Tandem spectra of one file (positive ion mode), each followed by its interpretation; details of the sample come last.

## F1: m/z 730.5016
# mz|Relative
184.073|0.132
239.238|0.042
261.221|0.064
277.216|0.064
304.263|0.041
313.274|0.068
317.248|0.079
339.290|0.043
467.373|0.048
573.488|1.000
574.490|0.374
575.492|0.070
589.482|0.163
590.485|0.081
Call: Ion formula C39H73NO9P+; adduct and structure open. Likely class: Glycerophospholipids. Estimated probability 0.99. tR 572 s.
Peaks: 589.482 C37H65O5+; 573.488 C37H65O4+; 467.373 C28H51O5+; 339.290 C21H39O3+; 317.248 C21H33O2+; 313.274 C19H37O3+; 304.263 C20H34NO+; 277.216 C18H29O2+; 261.221 C18H29O+; 239.238 C16H31O+

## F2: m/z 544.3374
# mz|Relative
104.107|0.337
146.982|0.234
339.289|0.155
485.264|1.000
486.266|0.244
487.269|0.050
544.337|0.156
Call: Level 3: C26H52NO7P | [M+Na]+ | LPC 18:1 or isomer. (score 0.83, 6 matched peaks). tR 433 s.
Peaks: 544.337 C26H52NNaO7P+ (precursor); 485.264 C23H43NaO7P+ (loss of C3H9N); 339.289 C21H39O3+; 146.982 C2H5NaO4P+; 104.107 C5H14NO+

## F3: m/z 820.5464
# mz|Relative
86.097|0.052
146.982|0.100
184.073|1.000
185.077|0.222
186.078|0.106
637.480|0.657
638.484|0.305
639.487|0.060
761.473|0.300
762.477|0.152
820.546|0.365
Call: Ion formula C44H80NNaO9P+; adduct and structure open. Likely class: Glycerophospholipids. Estimated probability 0.94. tR 554 s.
Peaks: 820.546 C44H80NNaO9P+ (precursor); 761.473 C41H71NaO9P+ (loss of C3H9N); 146.982 C2H5NaO4P+; 86.097 C5H12N+

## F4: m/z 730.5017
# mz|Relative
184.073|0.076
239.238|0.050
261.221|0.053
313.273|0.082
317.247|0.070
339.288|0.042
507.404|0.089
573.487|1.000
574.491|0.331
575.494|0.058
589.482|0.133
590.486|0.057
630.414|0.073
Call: Ion formula C39H73NO9P+; adduct and structure open. Estimated probability 0.99. tR 569 s.
Peaks: 630.414 C33H61NO8P+; 589.482 C37H65O5+; 573.487 C37H65O4+; 507.404 C31H55O5+; 339.288 C21H39O3+; 317.247 C21H33O2+; 313.273 C19H37O3+; 261.221 C18H29O+; 239.238 C16H31O+

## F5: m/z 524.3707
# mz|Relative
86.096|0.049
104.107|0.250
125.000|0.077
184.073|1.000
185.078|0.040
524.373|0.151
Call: LPC 18:0, C26H54NO7P, [M+H]+; lysophosphatidylcholine by its class-specific fragments. The spectrum gives chain length, not branching or attachment site. tR 462 s.
Peaks: 524.373 C26H55NO7P+ (precursor); 125.000 C2H6O4P+; 104.107 C5H14NO+; 86.096 C5H12N+

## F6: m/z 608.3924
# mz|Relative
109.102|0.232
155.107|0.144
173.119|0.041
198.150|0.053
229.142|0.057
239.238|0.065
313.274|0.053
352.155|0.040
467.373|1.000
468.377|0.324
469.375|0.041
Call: Ion formula C30H59NO9P+; adduct and structure open. Likely class: Glycerophospholipids. Estimated probability 1.00. tR 480 s.
Peaks: 467.373 C28H51O5+; 313.274 C19H37O3+; 155.107 C9H15O2+; 109.102 C8H13+

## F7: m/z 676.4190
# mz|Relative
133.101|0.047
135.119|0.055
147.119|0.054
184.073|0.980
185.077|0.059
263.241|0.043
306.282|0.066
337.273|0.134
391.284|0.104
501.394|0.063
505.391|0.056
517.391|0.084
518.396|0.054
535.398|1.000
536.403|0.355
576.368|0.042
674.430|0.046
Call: Ion formula C34H63NO10P+; adduct and structure open. Likely class: Glycerophospholipids. Estimated probability 0.96. tR 474 s.
Peaks: 535.398 C32H55O6+; 518.396 C28H57NO5P+; 517.391 C32H53O5+; 501.394 C32H53O4+; 391.284 C24H39O4+; 337.273 C21H37O3+; 133.101 C10H13+

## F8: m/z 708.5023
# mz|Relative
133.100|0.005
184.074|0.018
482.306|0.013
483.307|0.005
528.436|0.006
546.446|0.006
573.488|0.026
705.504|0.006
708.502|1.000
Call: No annotation. tR 569 s.

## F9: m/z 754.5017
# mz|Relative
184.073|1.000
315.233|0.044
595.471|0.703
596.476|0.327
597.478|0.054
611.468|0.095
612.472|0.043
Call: Ion formula C41H73NO9P+; adduct and structure open. Estimated probability 0.92. tR 535 s.
Peaks: 611.468 C39H63O5+

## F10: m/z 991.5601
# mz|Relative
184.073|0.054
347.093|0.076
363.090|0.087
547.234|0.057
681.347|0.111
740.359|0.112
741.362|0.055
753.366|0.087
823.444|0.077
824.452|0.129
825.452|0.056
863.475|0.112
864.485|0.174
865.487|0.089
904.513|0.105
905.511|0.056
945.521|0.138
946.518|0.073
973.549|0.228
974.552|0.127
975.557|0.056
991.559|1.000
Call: No annotation. tR 511 s.

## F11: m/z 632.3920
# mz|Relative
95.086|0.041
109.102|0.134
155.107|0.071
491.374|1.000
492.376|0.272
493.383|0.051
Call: Ion formula C32H59NO9P+; adduct and structure open. Estimated probability 0.97. tR 461 s.
Peaks: 491.374 C30H51O5+; 155.107 C9H15O2+; 109.102 C8H13+; 95.086 C7H11+

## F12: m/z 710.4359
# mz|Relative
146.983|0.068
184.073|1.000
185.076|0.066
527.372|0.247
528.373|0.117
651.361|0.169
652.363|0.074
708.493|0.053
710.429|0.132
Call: Unknown. tR 494 s.

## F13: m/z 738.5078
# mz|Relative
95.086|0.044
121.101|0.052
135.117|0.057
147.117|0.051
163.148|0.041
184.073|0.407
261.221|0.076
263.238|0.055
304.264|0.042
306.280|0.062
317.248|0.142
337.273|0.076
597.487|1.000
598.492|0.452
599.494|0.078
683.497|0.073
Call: Ion formula C41H73NO8P+; adduct and structure open. Likely class: Glycerophospholipids. Estimated probability 1.00. tR 552 s.
Peaks: 597.487 C39H65O4+; 337.273 C21H37O3+; 317.248 C21H33O2+; 306.280 C20H36NO+; 304.264 C20H34NO+; 263.238 C18H31O+; 261.221 C18H29O+; 163.148 C12H19+; 147.117 C11H15+; 135.117 C10H15+; 121.101 C9H13+; 95.086 C7H11+

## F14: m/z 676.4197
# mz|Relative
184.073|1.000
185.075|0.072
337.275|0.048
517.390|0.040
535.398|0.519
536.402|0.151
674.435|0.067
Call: Ion formula C34H63NO10P+; adduct and structure open. Likely class: Glycerophospholipids. Estimated probability 0.96. tR 471 s.
Peaks: 535.398 C32H55O6+; 517.390 C32H53O5+; 337.275 C21H37O3+

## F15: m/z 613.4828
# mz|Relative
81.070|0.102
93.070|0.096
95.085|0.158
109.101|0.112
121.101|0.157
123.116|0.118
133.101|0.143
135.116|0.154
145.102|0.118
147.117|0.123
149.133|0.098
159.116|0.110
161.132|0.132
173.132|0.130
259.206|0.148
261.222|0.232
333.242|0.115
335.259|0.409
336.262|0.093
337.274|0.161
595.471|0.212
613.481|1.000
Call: Ion C39H65O5+, likely [M+H]+ of C39H64O5; structure open. Likely class: Glycerolipids. Estimated probability 0.95. tR 580 s.
Peaks: 613.481 C39H65O5+ (precursor); 595.471 C39H63O4+ (loss of H2O); 337.274 C21H37O3+; 335.259 C21H35O3+; 333.242 C21H33O3+; 261.222 C18H29O+; 259.206 C18H27O+; 173.132 C13H17+; 161.132 C12H17+; 159.116 C12H15+; 149.133 C11H17+; 147.117 C11H15+; 145.102 C11H13+; 135.116 C10H15+; 133.101 C10H13+; 123.116 C9H15+; 121.101 C9H13+; 109.101 C8H13+; 95.085 C7H11+; 93.070 C7H9+; 81.070 C6H9+

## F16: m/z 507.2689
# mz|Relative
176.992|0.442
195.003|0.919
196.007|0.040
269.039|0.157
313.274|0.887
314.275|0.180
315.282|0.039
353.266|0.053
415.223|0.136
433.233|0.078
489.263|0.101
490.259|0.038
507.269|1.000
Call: Lipid LPG 16:0 (C22H45O9P, [M+Na]+); chains and positions are not fixed. Estimated probability 0.92. tR 432 s.
Peaks: 507.269 C22H45NaO9P+ (precursor); 433.233 C19H39NaO7P+ (loss of C3H6O2); 415.223 C19H37NaO6P+ (loss of C3H8O3); 353.266 C19H38NaO4+; 313.274 C19H37O3+; 195.003 C3H9NaO6P+; 176.992 C3H7NaO5P+

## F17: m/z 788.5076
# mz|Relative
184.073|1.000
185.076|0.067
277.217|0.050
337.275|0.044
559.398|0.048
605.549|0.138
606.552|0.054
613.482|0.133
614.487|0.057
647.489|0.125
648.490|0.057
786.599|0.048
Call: Ion formula C41H75NO11P+; adduct and structure open. Likely class: Glycerophospholipids. Estimated probability 0.91. tR 521 s.
Peaks: 647.489 C39H67O7+; 605.549 C39H73O4+; 277.217 C18H29O2+

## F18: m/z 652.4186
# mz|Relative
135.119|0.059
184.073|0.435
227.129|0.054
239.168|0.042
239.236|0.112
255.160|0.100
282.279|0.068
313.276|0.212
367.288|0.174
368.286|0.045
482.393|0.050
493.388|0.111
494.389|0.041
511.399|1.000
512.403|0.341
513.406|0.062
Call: Ion formula C32H63NO10P+; adduct and structure open. Likely class: Glycerophospholipids. Estimated probability 0.93. tR 491 s.
Peaks: 511.399 C30H55O6+; 493.388 C30H53O5+; 313.276 C22H35N+•; 282.279 C18H36NO+; 239.236 C16H31O+; 227.129 C12H19O4+

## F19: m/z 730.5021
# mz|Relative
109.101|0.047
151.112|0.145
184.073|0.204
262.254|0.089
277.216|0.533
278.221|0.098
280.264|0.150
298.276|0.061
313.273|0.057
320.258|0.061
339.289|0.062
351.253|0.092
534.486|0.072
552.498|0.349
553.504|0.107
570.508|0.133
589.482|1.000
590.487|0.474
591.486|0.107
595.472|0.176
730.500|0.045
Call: Ion formula C39H73NO9P+; adduct and structure open. Likely class: Glycerophospholipids. Estimated probability 0.94. tR 585 s.
Peaks: 730.500 C39H73NO9P+ (precursor); 589.482 C37H65O5+; 570.508 C34H68NO5+; 552.498 C34H66NO4+; 534.486 C34H64NO3+; 351.253 C21H35O4+; 339.289 C21H39O3+; 320.258 C20H34NO2+; 313.273 C19H37O3+; 280.264 C18H34NO+; 277.216 C18H29O2+; 262.254 C18H32N+; 151.112 C10H15O+; 109.101 C8H13+

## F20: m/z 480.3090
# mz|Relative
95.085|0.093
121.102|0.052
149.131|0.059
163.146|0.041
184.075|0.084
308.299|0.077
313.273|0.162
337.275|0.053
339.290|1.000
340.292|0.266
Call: Ion formula C23H47NO7P+; adduct and structure open. Likely class: Glycerophospholipids. Estimated probability 1.00. tR 425 s.
Peaks: 339.290 C21H39O3+; 313.273 C19H37O3+; 95.085 C7H11+

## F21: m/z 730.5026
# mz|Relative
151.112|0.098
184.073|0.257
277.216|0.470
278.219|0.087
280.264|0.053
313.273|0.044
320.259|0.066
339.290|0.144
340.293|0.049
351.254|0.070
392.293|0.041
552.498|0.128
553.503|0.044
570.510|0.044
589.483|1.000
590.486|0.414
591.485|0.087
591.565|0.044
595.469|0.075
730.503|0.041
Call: Ion formula C39H73NO9P+; adduct and structure open. Likely class: Glycerophospholipids. Estimated probability 0.94. tR 586 s.
Peaks: 730.503 C39H73NO9P+ (precursor); 595.469 C32H68O7P+; 589.483 C37H65O5+; 570.510 C34H68NO5+; 552.498 C34H66NO4+; 392.293 C20H43NO4P+; 351.254 C21H35O4+; 339.290 C21H39O3+; 320.259 C20H34NO2+; 313.273 C19H37O3+; 280.264 C18H34NO+; 277.216 C18H29O2+; 151.112 C10H15O+

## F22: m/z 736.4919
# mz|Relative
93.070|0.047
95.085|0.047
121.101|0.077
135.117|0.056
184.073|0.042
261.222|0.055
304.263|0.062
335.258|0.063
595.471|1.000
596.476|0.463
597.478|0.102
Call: Lipid: PE 36:6 (C41H70NO8P, [M+H]+). Only the total of carbons and double bonds is known. tR 584 s.
Peaks: 595.471 C39H63O4+; 335.258 C21H35O3+; 304.263 C20H34NO+; 261.222 C18H29O+; 135.117 C10H15+; 121.101 C9H13+; 95.085 C7H11+; 93.070 C7H9+

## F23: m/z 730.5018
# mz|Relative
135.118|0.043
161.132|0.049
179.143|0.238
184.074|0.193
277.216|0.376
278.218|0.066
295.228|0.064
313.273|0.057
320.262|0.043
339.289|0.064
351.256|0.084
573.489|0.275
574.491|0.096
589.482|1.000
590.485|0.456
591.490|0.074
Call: Ion formula C39H73NO9P+; adduct and structure open. Likely class: Glycerophospholipids. Estimated probability 0.92. tR 577 s.
Peaks: 589.482 C37H65O5+; 573.489 C37H65O4+; 339.289 C21H39O3+; 313.273 C19H37O3+; 295.228 C18H31O3+; 277.216 C18H29O2+; 179.143 C12H19O+; 161.132 C12H17+

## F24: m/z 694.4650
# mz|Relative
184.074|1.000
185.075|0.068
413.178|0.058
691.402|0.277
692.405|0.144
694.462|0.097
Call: Ion formula C35H69NO10P+; adduct and structure open. Likely class: Glycerophospholipids. Estimated probability 0.99. tR 483 s.

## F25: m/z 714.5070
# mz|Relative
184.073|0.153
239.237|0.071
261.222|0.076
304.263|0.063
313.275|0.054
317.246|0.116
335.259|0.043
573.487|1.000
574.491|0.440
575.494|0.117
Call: Ion formula C39H73NO8P+; adduct and structure open. Likely class: Glycerophospholipids. Estimated probability 1.00. tR 570 s.
Peaks: 573.487 C37H65O4+; 335.259 C21H35O3+; 304.263 C20H34NO+; 261.222 C18H29O+; 239.237 C16H31O+

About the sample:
Source given for the study: food metagenome
MS platform: maXis
This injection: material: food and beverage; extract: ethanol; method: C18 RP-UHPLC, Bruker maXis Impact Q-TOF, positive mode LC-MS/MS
Project: Global Foodomics dataset 3500
Keywords: food
